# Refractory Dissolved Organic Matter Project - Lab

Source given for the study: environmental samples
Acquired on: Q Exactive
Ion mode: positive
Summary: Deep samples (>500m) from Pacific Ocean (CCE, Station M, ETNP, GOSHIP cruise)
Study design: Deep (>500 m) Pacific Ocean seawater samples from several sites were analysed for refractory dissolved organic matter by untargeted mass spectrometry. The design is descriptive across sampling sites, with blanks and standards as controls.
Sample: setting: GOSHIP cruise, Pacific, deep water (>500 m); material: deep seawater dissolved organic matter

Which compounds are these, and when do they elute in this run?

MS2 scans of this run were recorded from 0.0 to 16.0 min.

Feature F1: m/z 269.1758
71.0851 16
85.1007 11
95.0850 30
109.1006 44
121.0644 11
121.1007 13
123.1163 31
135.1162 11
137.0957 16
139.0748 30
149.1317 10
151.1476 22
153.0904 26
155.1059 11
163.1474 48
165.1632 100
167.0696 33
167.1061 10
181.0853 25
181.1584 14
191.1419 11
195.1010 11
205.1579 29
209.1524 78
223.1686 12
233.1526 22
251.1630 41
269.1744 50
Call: Composition C15H25O4+; not identified further. RT = 8.3 min.
Peaks: 269.1744 precursor | 251.1630 C15H23O3+ | 233.1526 C15H21O2+ | 223.1686 C14H23O2+ | 209.1524 C13H21O2+ | 205.1579 C14H21O+ | 195.1010 C11H15O3+ | 191.1419 C13H19O+ | 181.1584 C12H21O+ | 181.0853 C10H13O3+ | 167.1061 C10H15O2+ | 167.0696 C9H11O3+ | 165.1632 C12H21+ | 163.1474 C12H19+ | 155.1059 C9H15O2+ | 153.0904 C9H13O2+ | 151.1476 C11H19+ | 149.1317 C11H17+ | 139.0748 C8H11O2+ | 137.0957 C9H13O+ | 135.1162 C10H15+ | 123.1163 C9H15+ | 121.1007 C9H13+ | 121.0644 C8H9O+ | 109.1006 C8H13+ | 95.0850 C7H11+ | 85.1007 C6H13+ | 71.0851 C5H11+

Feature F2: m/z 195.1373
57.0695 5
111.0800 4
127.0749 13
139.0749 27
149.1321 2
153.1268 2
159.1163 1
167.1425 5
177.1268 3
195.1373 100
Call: Composition C12H19O2+; not identified further. RT = 7.7 min.
Peaks: 195.1373 precursor | 177.1268 C12H17O+ | 167.1425 C11H19O+ | 159.1163 C12H15+ | 153.1268 C10H17O+ | 149.1321 C11H17+ | 139.0749 C8H11O2+ | 127.0749 C7H11O2+ | 111.0800 C7H11O+ | 57.0695 C4H9+

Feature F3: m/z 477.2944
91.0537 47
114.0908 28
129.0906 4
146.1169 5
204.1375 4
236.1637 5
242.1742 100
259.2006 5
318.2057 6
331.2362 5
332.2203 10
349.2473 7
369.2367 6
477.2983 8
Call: C26H41N2O6+; most likely C26H40N2O6 as [M+H]+. No structure assigned. RT = 7.6 min.
Peaks: 477.2983 precursor | 369.2367 C19H33N2O5+ | 349.2473 C20H33N2O3+ | 332.2203 C20H30NO3+ | 331.2362 C20H31N2O2+ | 318.2057 C19H28NO3+ | 259.2006 C13H27N2O3+ | 242.1742 C13H24NO3+ | 236.1637 C14H22NO2+ | 204.1375 C13H18NO+ | 146.1169 C7H16NO2+ | 129.0906 C7H13O2+ | 114.0908 C6H12NO+ | 91.0537 C7H7+

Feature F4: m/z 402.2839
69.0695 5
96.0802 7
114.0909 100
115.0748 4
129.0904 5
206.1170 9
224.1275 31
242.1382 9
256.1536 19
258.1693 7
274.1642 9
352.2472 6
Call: C21H40NO6+; most likely C21H39NO6 as [M+H]+. No structure assigned. RT = 7.6 min.
Peaks: 352.2472 C20H34NO4+ | 274.1642 C13H24NO5+ | 258.1693 C13H24NO4+ | 256.1536 C13H22NO4+ | 242.1382 C12H20NO4+ | 206.1170 C12H16NO2+ | 129.0904 C7H13O2+ | 115.0748 C6H11O2+ | 114.0909 C6H12NO+ | 96.0802 C6H10N+ | 69.0695 C5H9+

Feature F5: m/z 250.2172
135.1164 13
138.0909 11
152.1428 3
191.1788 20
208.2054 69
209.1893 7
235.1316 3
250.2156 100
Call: Composition C16H28NO+; not identified further. RT = 8.4 min.
Peaks: 250.2156 precursor | 209.1893 C14H25O+ | 208.2054 C14H26N+ | 191.1788 C14H23+ | 152.1428 C10H18N+ | 138.0909 C8H12NO+ | 135.1164 C10H15+

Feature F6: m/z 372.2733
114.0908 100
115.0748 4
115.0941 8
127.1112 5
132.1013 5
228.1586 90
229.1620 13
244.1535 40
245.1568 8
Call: Composition C20H38NO5+; not identified further. RT = 8.1 min.
Peaks: 244.1535 C12H22NO4+ | 228.1586 C12H22NO3+ | 132.1013 C6H14NO2+ | 127.1112 C8H15O+ | 115.0748 C6H11O2+ | 114.0908 C6H12NO+

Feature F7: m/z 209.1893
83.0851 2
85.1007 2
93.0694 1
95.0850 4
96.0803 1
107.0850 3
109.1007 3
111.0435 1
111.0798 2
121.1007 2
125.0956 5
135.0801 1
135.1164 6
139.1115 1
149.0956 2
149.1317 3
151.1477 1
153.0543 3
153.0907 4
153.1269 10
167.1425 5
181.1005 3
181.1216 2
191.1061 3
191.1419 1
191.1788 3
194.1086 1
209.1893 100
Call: Composition C14H25O+; not identified further. Class: Organooxygen compounds. RT = 8.4 min.
Peaks: 209.1893 precursor | 191.1788 C14H23+ | 167.1425 C11H19O+ | 153.1269 C10H17O+ | 151.1477 C11H19+ | 149.1317 C11H17+ | 139.1115 C9H15O+ | 135.1164 C10H15+ | 125.0956 C8H13O+ | 121.1007 C9H13+ | 111.0798 C7H11O+ | 109.1007 C8H13+ | 107.0850 C8H11+ | 95.0850 C7H11+ | 93.0694 C7H9+ | 85.1007 C6H13+ | 83.0851 C6H11+

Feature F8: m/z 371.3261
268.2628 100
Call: Composition C21H43N2O3+; not identified further. RT = 8.5 min.
Peaks: 268.2628 C17H34NO+

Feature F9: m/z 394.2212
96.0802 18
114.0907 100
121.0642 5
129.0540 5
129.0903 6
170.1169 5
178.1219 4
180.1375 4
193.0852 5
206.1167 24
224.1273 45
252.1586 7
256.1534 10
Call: C21H32NO6+; most likely C21H31NO6 as [M+H]+. No structure assigned. RT = 8.0 min.
Peaks: 256.1534 C13H22NO4+ | 252.1586 C14H22NO3+ | 224.1273 C12H18NO3+ | 206.1167 C12H16NO2+ | 193.0852 C11H13O3+ | 180.1375 C11H18NO+ | 178.1219 C11H16NO+ | 170.1169 C9H16NO2+ | 129.0903 C7H13O2+ | 129.0540 C6H9O3+ | 121.0642 C8H9O+ | 114.0907 C6H12NO+ | 96.0802 C6H10N+

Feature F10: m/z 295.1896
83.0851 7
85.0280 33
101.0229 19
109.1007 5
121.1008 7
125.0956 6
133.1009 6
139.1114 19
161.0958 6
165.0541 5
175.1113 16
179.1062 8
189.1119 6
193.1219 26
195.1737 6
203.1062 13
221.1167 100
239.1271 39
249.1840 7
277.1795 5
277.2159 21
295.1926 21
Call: C17H27O4+; most likely C17H26O4 as [M+H]+. No structure assigned. RT = 8.6 min.
Peaks: 295.1926 precursor | 277.1795 C17H25O3+ | 249.1840 C16H25O2+ | 239.1271 C13H19O4+ | 221.1167 C13H17O3+ | 195.1737 C13H23O+ | 193.1219 C12H17O2+ | 189.1119 C9H17O4+ | 179.1062 C11H15O2+ | 175.1113 C12H15O+ | 165.0541 C9H9O3+ | 161.0958 C11H13O+ | 139.1114 C9H15O+ | 133.1009 C10H13+ | 125.0956 C8H13O+ | 121.1008 C9H13+ | 109.1007 C8H13+ | 101.0229 C4H5O3+ | 85.0280 C4H5O2+ | 83.0851 C6H11+

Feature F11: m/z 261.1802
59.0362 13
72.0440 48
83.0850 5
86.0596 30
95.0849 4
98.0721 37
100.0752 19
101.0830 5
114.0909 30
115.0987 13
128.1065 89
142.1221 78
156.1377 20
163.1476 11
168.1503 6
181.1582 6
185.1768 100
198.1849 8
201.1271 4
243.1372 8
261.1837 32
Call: C12H25N2O4+; most likely C12H24N2O4 as [M+H]+. No structure assigned. RT = 8.6 min.
Peaks: 156.1377 C9H18NO+ | 142.1221 C8H16NO+ | 128.1065 C7H14NO+ | 114.0909 C6H12NO+ | 100.0752 C5H10NO+ | 95.0849 C7H11+ | 86.0596 C4H8NO+ | 83.0850 C6H11+ | 72.0440 C3H6NO+

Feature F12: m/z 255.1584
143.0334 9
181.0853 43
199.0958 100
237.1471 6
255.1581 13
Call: Composition C14H23O4+; not identified further. RT = 8.0 min.
Peaks: 255.1581 precursor | 237.1471 C14H21O3+ | 199.0958 C10H15O4+ | 181.0853 C10H13O3+ | 143.0334 C6H7O4+

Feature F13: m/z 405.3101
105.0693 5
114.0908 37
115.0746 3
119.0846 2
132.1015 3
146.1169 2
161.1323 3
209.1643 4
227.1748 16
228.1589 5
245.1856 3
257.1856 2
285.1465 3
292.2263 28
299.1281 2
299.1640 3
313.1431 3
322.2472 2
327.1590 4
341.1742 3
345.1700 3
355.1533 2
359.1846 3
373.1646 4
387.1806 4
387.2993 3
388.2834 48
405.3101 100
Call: C24H41N2O3+; most likely C24H40N2O3 as [M+H]+. No structure assigned. RT = 7.4 min.
Peaks: 405.3101 precursor | 388.2834 C24H38NO3+ | 387.2993 C24H39N2O2+ | 292.2263 C18H30NO2+ | 257.1856 C13H25N2O3+ | 245.1856 C12H25N2O3+ | 228.1589 C12H22NO3+ | 227.1748 C12H23N2O2+ | 209.1643 C12H21N2O+ | 161.1323 C12H17+ | 146.1169 C7H16NO2+ | 132.1015 C6H14NO2+ | 119.0846 C9H11+ | 115.0746 C6H11O2+ | 114.0908 C6H12NO+ | 105.0693 C8H9+

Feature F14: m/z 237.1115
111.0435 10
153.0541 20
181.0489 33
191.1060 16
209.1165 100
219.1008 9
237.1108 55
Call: Composition C13H17O4+; not identified further. RT = 8.2 min.
Peaks: 237.1108 precursor | 219.1008 C13H15O3+ | 209.1165 C12H17O3+ | 191.1060 C12H15O2+ | 181.0489 C9H9O4+ | 153.0541 C8H9O3+ | 111.0435 C6H7O2+

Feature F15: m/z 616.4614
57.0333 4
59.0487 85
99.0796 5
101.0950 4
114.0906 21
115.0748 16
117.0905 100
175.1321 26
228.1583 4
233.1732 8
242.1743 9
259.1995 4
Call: Composition C30H66NO11+; not identified further. RT = 8.1 min.
Peaks: 242.1743 C13H24NO3+ | 233.1732 C12H25O4+ | 228.1583 C12H22NO3+ | 175.1321 C9H19O3+ | 117.0905 C6H13O2+ | 115.0748 C6H11O2+ | 101.0950 C6H13O+ | 99.0796 C6H11O+ | 59.0487 C3H7O+ | 57.0333 C3H5O+

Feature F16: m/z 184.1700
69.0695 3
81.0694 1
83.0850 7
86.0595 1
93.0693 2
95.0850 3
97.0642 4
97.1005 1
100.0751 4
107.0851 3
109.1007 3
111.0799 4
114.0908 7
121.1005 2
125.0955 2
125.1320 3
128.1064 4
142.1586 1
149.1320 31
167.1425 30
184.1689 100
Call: Composition C11H22NO+; not identified further. RT = 8.0 min.
Possible structures for C11H23NO2 [M+H-H2O]+ (probability): 3-hydroxyundecanamide, CCCCCCCCC(O)CC(N)=O, p=0.05 | something else, p=0.95
Peaks: 184.1689 precursor | 167.1425 C11H19O+ | 149.1320 C11H17+ | 142.1586 C9H20N+ | 128.1064 C7H14NO+ | 125.1320 C9H17+ | 125.0955 C8H13O+ | 121.1005 C9H13+ | 114.0908 C6H12NO+ | 111.0799 C7H11O+ | 109.1007 C8H13+ | 107.0851 C8H11+ | 100.0751 C5H10NO+ | 97.1005 C7H13+ | 97.0642 C6H9O+ | 95.0850 C7H11+ | 93.0693 C7H9+ | 86.0595 C4H8NO+ | 83.0850 C6H11+ | 81.0694 C6H9+ | 69.0695 C5H9+

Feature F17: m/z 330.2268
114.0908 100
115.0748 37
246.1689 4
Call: Composition C17H32NO5+; not identified further. RT = 7.5 min.
Peaks: 246.1689 C12H24NO4+ | 115.0748 C6H11O2+ | 114.0908 C6H12NO+

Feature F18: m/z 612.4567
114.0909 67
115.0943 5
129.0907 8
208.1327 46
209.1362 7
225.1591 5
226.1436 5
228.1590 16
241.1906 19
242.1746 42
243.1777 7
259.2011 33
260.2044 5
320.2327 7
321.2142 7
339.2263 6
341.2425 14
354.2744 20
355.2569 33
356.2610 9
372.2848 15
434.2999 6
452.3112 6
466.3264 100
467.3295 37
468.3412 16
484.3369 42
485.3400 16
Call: Composition C33H62N3O7+; not identified further. RT = 8.5 min.
Peaks: 484.3369 C25H46N3O6+ | 468.3412 C25H46N3O5+ | 466.3264 C25H44N3O5+ | 452.3112 C24H42N3O5+ | 372.2848 C19H38N3O4+ | 355.2569 C19H35N2O4+ | 354.2744 C19H36N3O3+ | 341.2425 C18H33N2O4+ | 339.2263 C18H31N2O4+ | 320.2327 C18H30N3O2+ | 259.2011 C13H27N2O3+ | 242.1746 C13H24NO3+ | 241.1906 C13H25N2O2+ | 228.1590 C12H22NO3+ | 226.1436 C12H20NO3+ | 225.1591 C12H21N2O2+ | 208.1327 C12H18NO2+ | 129.0907 C7H13O2+ | 114.0909 C6H12NO+

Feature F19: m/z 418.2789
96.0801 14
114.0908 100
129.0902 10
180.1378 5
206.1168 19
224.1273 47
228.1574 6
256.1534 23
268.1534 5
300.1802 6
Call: C21H40NO7+; most likely C21H39NO7 as [M+H]+. No structure assigned. RT = 7.8 min.
Peaks: 300.1802 C15H26NO5+ | 256.1534 C13H22NO4+ | 224.1273 C12H18NO3+ | 206.1168 C12H16NO2+ | 180.1378 C11H18NO+ | 129.0902 C7H13O2+ | 114.0908 C6H12NO+ | 96.0801 C6H10N+

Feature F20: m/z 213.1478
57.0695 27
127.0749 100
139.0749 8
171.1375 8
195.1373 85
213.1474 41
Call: Composition C12H21O3+; not identified further. RT = 7.7 min.
Peaks: 213.1474 precursor | 195.1373 C12H19O2+ | 171.1375 C10H19O2+ | 139.0749 C8H11O2+ | 127.0749 C7H11O2+ | 57.0695 C4H9+
